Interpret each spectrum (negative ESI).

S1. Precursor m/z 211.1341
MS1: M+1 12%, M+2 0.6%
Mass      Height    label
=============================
167.1442  999       C11H19O-
154.0636  558       C8H10O3-•
211.1341  475       precursor
111.0816  136       C7H11O-
109.0659  123       C7H9O-
Call: The ion is C12H19O3-. (p = 1.00). RT = 7.1 min Energy setting: 30.

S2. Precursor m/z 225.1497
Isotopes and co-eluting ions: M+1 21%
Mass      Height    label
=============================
181.1599  999       C12H21O-
97.0659   249       C6H9O-
225.1492  241       precursor
111.0818  144       C7H11O-
69.0347   129       C4H5O-
71.9718   121
164.9957  75
98.0009   68
83.0504   65        C5H7O-
179.1437  64        C12H19O-
125.0971  53        C8H13O-
164.9835  47
97.0279   44
Call: The ion is C13H21O3-. (p = 1.00). RT = 7.7 min Energy setting: 30.

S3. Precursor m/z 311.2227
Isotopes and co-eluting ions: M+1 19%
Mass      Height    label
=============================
269.2124  999       C16H29O3-
213.1497  954       C12H21O3-
311.2233  527       precursor
97.0293   101       C5H5O2-
59.0136   93        C2H3O2-
293.2131  92        C18H29O3-
229.1819  70        C13H25O3-
215.9185  46
213.1021  45
207.0214  44
134.1568  42
Call: Ion C18H31O4-, likely [M-H]- of C18H32O4; structure open. (p = 0.77). RT = 7.9 min Energy setting: 30.

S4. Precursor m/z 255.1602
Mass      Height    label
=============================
151.1489  999       C11H19-
84.0216   935
223.1341  709       C13H19O3-
129.0556  365       C6H9O3-
211.1707  333       C13H23O2-
195.1386  292       C12H19O2-
154.9471  274
179.1443  257       C12H19O-
255.1621  253       precursor
97.0283   227
183.1758  195       C12H23O-
172.9578  193
241.1437  137       C13H21O4-
Call: The ion is C14H23O4-. (p = 0.92). RT = 8.2 min Energy setting: 30.

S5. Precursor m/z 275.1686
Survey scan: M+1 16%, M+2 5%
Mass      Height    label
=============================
275.1689  999       precursor
79.9574   294
80.9652   52        HO3S-
Call: Ion C14H27O3S-, likely [M-H]- of C14H28O3S; structure open. Likely class: Organic sulfonic acids and derivatives. (p = 1.00). RT = 8.2 min Energy setting: 30.
Candidates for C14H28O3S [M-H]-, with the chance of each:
tetradec-1-ene-1-sulfonic acid, CCCCCCCCCCCCC=CS(=O)(=O)O, p=0.44
something else, p=0.56

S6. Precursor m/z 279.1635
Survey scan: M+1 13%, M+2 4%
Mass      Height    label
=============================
279.1637  999       precursor
96.9602   269       HO4S-
Call: Ion C13H27O4S-, likely [M-H]- of C13H28O4S; structure open. Likely class: Organic sulfuric acids and derivatives. (p = 0.97). RT = 8.2 min Energy setting: 30.
Candidates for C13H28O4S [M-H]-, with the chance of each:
tridecyl hydrogen sulfate, CCCCCCCCCCCCCOS(=O)(=O)O, p=0.14
something else, p=0.86

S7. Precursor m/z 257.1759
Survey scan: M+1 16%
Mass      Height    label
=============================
83.0503   999       C5H7O-
81.0347   99        C5H5O-
257.1760  73        precursor
Call: Ion C14H25O4-, likely [M-H]- of C14H26O4; structure open. (p = 1.00). RT = 8.3 min Energy setting: 30.

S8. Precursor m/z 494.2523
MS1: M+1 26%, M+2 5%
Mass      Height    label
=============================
152.9959  999       C3H6O5P-
407.2205  302       C19H36O7P-
78.9591   138       O3P-
171.0066  53        C3H8O6P-
Call: [M-H]- of LPS 16:1, C22H42NO9P. (p = 0.90). RT = 8.3 min Energy setting: 30.

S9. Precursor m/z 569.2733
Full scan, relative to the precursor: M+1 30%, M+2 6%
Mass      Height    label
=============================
253.2177  999       C16H29O2-
152.9958  875       C3H6O5P-
241.0124  526       C6H10O8P-
569.2766  438       precursor
315.0489  192       C9H16O10P-
97.0287   155       C5H5O2-
479.8274  138
78.9594   137       O3P-
149.8308  116
94.0618   113
76.9196   111
Call: Lipid: LPI 16:1 (C25H47O12P, [M-H]-). Double-bond position and branching are not determined. RT = 8.3 min Energy setting: 30.

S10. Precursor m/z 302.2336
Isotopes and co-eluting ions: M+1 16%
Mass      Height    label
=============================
59.0138   999       C2H3O2-
97.0291   43        C5H5O2-
Call: The ion is C16H32NO4-. (p = 0.94). RT = 8.3 min Energy setting: 30.

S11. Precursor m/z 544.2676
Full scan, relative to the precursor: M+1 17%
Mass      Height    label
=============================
152.9959  999       C3H6O5P-
457.2378  137       C23H38O7P-
78.9591   136       O3P-
97.0295   71        C5H5O2-
398.7760  43
135.0564  41
Call: [M-H]- of LPS 20:4, C26H44NO9P. (p = 0.93). RT = 8.4 min Energy setting: 30.

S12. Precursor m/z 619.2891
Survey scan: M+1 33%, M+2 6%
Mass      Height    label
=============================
152.9959  999       C3H6O5P-
303.2331  878       C20H31O2-
619.2893  841       precursor
241.0121  551       C6H10O8P-
315.0490  289
78.9591   265       O3P-
223.0009  97        C6H8O7P-
96.9695   91        H2O4P-
259.2426  78        C19H31-
71.9308   75
59.0137   45        C2H3O2-
Call: Lipid: LPI 20:4 (C29H49O12P, [M-H]-). RT = 8.4 min Energy setting: 30.

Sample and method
Source: Mus musculus
Mass spectrometer: Thermo Q Exactive Plus Orbitrap
Time: 48 hours after transfection
Material: Neuro2A cells
Strain: N2A Piezo1 knockout cell line
Method: negative ionization, reversed phase lipidomics
Sample metadata: chromatography: Reversed phase; Agilent InfinityLab Poroshell 120 EC-C18 (100 x 3mm,2.7um)
Study: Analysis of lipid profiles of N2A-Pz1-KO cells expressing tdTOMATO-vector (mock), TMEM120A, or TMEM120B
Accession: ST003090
